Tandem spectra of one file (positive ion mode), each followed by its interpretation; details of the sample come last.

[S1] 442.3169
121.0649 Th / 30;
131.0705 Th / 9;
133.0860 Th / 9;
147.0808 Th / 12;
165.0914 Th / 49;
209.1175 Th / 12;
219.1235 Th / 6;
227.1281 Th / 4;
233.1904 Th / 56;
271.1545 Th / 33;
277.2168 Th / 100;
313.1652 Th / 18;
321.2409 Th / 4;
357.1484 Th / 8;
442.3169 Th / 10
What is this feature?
Ion C24H44NO6+, likely [M+NH4]+ of C24H40O6; structure open. Class: Benzene and substituted derivatives. (p = 0.97). It comes off at 400 s.
Fragment ions: 121.0649 C8H9O+; 131.0705 C6H11O3+; 147.0808 C10H11O+; 165.0914 C10H13O2+; 209.1175 C12H17O3+; 219.1235 C10H19O5+; 227.1281 C12H19O4+; 233.1904 C16H25O+; 271.1545 C14H23O5+; 277.2168 C18H29O2+; 313.1652 C16H25O6+; 442.3169 C24H44NO6+ precursor

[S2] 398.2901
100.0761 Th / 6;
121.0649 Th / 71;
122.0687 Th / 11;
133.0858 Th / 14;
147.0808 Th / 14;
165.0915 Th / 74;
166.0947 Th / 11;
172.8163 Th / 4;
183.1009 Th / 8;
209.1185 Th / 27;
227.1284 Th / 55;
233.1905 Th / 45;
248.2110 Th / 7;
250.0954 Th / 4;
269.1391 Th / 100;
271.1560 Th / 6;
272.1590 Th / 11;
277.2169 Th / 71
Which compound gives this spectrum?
Ion formula C22H40NO5+; adduct and structure open. (p = 0.99). It comes off at 412 s.
Fragment ions: 121.0649 C8H9O+; 147.0808 C10H11O+; 165.0915 C10H13O2+; 209.1185 C12H17O3+; 227.1284 C12H19O4+; 233.1905 C16H25O+; 269.1391 C14H21O5+; 277.2169 C18H29O2+

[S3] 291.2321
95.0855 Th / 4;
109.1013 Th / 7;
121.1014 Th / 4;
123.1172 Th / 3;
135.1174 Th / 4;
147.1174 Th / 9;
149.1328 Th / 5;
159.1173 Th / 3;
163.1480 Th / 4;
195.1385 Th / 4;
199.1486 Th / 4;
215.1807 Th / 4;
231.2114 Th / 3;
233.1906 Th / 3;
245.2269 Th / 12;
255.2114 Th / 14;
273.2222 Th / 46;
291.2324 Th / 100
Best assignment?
Ion C19H31O2+, likely [M+H]+ of C19H30O2; structure open. (p = 0.97). It comes off at 428 s.
Fragment ions: 95.0855 C7H11+; 109.1013 C8H13+; 121.1014 C9H13+; 123.1172 C9H15+; 135.1174 C10H15+; 147.1174 C11H15+; 149.1328 C11H17+; 159.1173 C12H15+; 163.1480 C12H19+; 195.1385 C12H19O2+ (loss of C7H12); 215.1807 C16H23+ (loss of C3H8O2); 231.2114 C17H27+ (loss of C2H4O2); 233.1906 C16H25O+ (loss of C3H6O); 245.2269 C18H29+ (loss of CH2O2); 255.2114 C19H27+ (loss of 2 H2O); 273.2222 C19H29O+ (loss of H2O); 291.2324 C19H31O2+ precursor

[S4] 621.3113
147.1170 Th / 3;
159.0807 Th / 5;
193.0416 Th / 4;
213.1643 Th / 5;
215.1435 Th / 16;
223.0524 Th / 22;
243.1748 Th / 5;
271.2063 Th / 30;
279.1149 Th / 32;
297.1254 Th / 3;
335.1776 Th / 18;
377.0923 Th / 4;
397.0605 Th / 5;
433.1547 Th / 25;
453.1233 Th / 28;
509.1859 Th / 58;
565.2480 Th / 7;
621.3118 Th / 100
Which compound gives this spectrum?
Ion C33H51O7P2+, likely [M+H]+ of C33H50O7P2; structure open. (p = 0.96). It comes off at 728 s.
Fragment ions: 147.1170 C11H15+; 159.0807 C11H11O+; 213.1643 C16H21+; 215.1435 C15H19O+; 223.0524 C11H12O3P+; 243.1748 C17H23O+; 271.2063 C19H27O+; 279.1149 C15H20O3P+; 297.1254 C15H22O4P+; 335.1776 C19H28O3P+; 377.0923 C15H23O7P2+; 397.0605 C17H19O7P2+; 433.1547 C19H31O7P2+; 453.1233 C21H27O7P2+; 509.1859 C25H35O7P2+; 565.2480 C29H43O7P2+ (loss of C4H8); 621.3118 C33H51O7P2+ precursor
Structure candidates for C33H50O7P2 [M+H]+, most likely first: CC(C)(C)c1ccc(OP2OCC3(CO2)COP(=O)(Oc2ccc(C(C)(C)C)cc2C(C)(C)C)OC3)c(C(C)(C)C)c1, p=0.30; CC(C)(C)c1ccc(OP2(=O)OCC3(CO2)COP(=O)(c2ccc(C(C)(C)C)cc2C(C)(C)C)OC3)c(C(C)(C)C)c1 (in silico), p=0.04; something else, p=0.66

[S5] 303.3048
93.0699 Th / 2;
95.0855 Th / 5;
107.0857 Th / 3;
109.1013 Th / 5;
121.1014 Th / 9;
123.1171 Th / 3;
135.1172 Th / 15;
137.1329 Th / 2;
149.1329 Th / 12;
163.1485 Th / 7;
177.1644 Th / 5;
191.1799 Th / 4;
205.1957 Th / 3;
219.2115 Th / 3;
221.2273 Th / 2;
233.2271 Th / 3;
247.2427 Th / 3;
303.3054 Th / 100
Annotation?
Ion formula C22H39+; adduct and structure open. (p = 1.00). It comes off at 826 s.
Fragment ions: 93.0699 C7H9+; 95.0855 C7H11+; 107.0857 C8H11+; 109.1013 C8H13+; 121.1014 C9H13+; 123.1171 C9H15+; 135.1172 C10H15+; 137.1329 C10H17+; 149.1329 C11H17+; 163.1485 C12H19+; 177.1644 C13H21+; 191.1799 C14H23+; 205.1957 C15H25+ (loss of C7H14); 219.2115 C16H27+ (loss of C6H12); 221.2273 C16H29+ (loss of C6H10); 233.2271 C17H29+ (loss of C5H10); 247.2427 C18H31+ (loss of C4H8); 303.3054 C22H39+ precursor

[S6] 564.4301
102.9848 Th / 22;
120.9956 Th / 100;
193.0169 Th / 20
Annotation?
Ion formula C30H62NO6S+; adduct and structure open. (p = 0.92). It comes off at 998 s.
Fragment ions: 102.9848 C3H3O2S+; 120.9956 C3H5O3S+; 193.0169 C6H9O5S+

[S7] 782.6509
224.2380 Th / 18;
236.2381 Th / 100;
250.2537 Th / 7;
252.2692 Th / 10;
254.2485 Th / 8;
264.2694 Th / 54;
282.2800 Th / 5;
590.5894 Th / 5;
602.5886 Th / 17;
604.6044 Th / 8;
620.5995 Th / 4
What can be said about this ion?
hexosylceramide; HexCer 40:2;O2; C46H87NO8; [M+H]+. Sum composition; the individual chains are not resolved. It comes off at 1389 s.
Fragment ions: 224.2380 C15H30N+; 236.2381 C16H30N+; 250.2537 C17H32N+; 252.2692 C17H34N+; 254.2485 C16H32NO+; 264.2694 C18H34N+; 282.2800 C18H36NO+; 590.5894 C39H76NO2+; 602.5886 C40H76NO2+; 604.6044 C40H78NO2+

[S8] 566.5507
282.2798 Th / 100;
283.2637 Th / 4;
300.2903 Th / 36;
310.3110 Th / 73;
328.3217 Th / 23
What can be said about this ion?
Ion C36H72NO3+, likely [M+H]+ of C36H71NO3; structure open. (p = 0.99). It comes off at 1400 s.
Fragment ions: 282.2798 C18H36NO+; 283.2637 C18H35O2+; 300.2903 C18H38NO2+; 310.3110 C20H40NO+; 328.3217 C20H42NO2+
Structure candidates for C36H71NO3 [M+H]+, most likely first: N-hexadecanoyl-N-(2-hydroxyethyl)octadecanamide, CCCCCCCCCCCCCCCCCC(=O)N(CCO)C(=O)CCCCCCCCCCCCCCC, p=0.06; CCCCCCCCCCCCCCCCCC(=O)NCCOC(=O)CCCCCCCCCCCCCCC (in silico), p=0.03; CCCCCCCCCCCCCCCCCC(=O)OCCNC(=O)CCCCCCCCCCCCCCC (in silico), p=0.03; something else, p=0.88

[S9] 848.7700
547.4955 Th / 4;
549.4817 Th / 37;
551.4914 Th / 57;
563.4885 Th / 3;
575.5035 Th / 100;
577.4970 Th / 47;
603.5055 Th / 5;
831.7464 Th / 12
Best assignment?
Ion formula C53H102NO6+; adduct and structure open. Class: Glycerolipids. (p = 1.00). It comes off at 1661 s.
Fragment ions: 547.4955 C32H67O6+; 575.5035 C37H67O4+; 831.7464 C53H99O6+ (loss of NH3)

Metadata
Acquired on: LTQ Velos ETD
Method: LC-MS/MS lipidomics, positive mode
Run type: pooled QC
Study: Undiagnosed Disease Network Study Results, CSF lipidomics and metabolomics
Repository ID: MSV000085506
